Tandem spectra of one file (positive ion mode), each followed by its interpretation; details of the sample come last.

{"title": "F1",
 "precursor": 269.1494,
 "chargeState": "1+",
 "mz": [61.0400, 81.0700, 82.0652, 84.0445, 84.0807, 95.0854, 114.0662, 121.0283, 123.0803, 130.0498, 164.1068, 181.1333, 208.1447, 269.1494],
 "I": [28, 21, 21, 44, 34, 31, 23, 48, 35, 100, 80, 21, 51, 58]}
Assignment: Likely formula C13H20N2O4 ([M+H]+, ion C13H21N2O4+). (p = 0.78). Eluted at 60 s.
Peaks:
- 81.0700 C6H9+
- 82.0652 C5H8N+
- 84.0445 C4H6NO+
- 84.0807 C5H10N+
- 95.0854 C7H11+
- 121.0283 C7H5O2+
- 123.0803 C8H11O+
- 130.0498 C5H8NO3+
- 164.1068 C10H14NO+
- 181.1333 C10H17N2O+
- 269.1494 C13H21N2O4+ (precursor)

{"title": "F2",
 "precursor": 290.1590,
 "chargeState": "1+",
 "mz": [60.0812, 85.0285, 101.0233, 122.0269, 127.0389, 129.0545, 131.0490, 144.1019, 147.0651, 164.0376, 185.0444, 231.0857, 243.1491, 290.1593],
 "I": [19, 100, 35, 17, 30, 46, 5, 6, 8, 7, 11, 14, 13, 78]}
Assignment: Level 3: CAR 6:1;O2 | C13H23NO6 | [M+H]+. Eluted at 60 s.
Peaks:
- 60.0812 C3H10N+
- 85.0285 C4H5O2+
- 101.0233 C4H5O3+
- 127.0389 C6H7O3+
- 129.0545 C6H9O3+
- 131.0490 C9H7O+
- 144.1019 C7H14NO2+
- 147.0651 C6H11O4+
- 231.0857 C10H15O6+
- 290.1593 C13H24NO6+ (precursor)

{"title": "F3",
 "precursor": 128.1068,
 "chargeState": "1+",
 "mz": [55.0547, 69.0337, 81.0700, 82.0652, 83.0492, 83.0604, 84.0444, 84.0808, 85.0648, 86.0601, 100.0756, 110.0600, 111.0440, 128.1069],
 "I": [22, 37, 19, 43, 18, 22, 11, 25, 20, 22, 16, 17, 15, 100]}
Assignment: Ion formula C7H14NO+; adduct and structure open. (p = 0.99). Eluted at 58 s.
Peaks:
- 55.0547 C4H7+
- 69.0337 C4H5O+
- 81.0700 C6H9+
- 82.0652 C5H8N+
- 83.0492 C5H7O+
- 84.0444 C4H6NO+
- 84.0808 C5H10N+
- 85.0648 C5H9O+
- 86.0601 C4H8NO+
- 100.0756 C5H10NO+
- 128.1069 C7H14NO+ (precursor)

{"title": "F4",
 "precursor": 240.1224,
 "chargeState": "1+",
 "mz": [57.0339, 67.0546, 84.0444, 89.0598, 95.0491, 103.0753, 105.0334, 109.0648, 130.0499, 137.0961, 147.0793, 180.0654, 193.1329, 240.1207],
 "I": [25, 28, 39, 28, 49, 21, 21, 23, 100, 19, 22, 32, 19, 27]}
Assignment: Likely formula C12H17NO4 ([M+H]+, ion C12H18NO4+). (p = 0.81). Eluted at 61 s.
Peaks:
- 57.0339 C3H5O+
- 67.0546 C5H7+
- 84.0444 C4H6NO+
- 89.0598 C4H9O2+
- 95.0491 C6H7O+
- 103.0753 C5H11O2+
- 105.0334 C7H5O+
- 109.0648 C7H9O+
- 130.0499 C5H8NO3+
- 137.0961 C9H13O+
- 180.0654 C9H10NO3+
- 240.1207 C12H18NO4+ (precursor)

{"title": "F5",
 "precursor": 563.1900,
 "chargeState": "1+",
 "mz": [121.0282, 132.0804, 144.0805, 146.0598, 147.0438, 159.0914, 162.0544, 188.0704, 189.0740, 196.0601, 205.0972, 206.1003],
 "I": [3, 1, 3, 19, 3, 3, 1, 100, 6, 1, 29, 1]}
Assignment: No confident match or formula. Eluted at 56 s.

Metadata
Organism or sample type: Homo sapiens
Mass spectrometer: Q Exactive
Preparation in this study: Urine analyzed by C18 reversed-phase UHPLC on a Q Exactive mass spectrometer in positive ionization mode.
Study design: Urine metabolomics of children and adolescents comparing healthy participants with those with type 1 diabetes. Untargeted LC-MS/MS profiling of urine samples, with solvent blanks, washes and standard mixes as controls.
Method: C18 RP-UHPLC positive mode, Q Exactive
Material: urine
Clinical group: healthy
Title: SEED Grants - - Urine
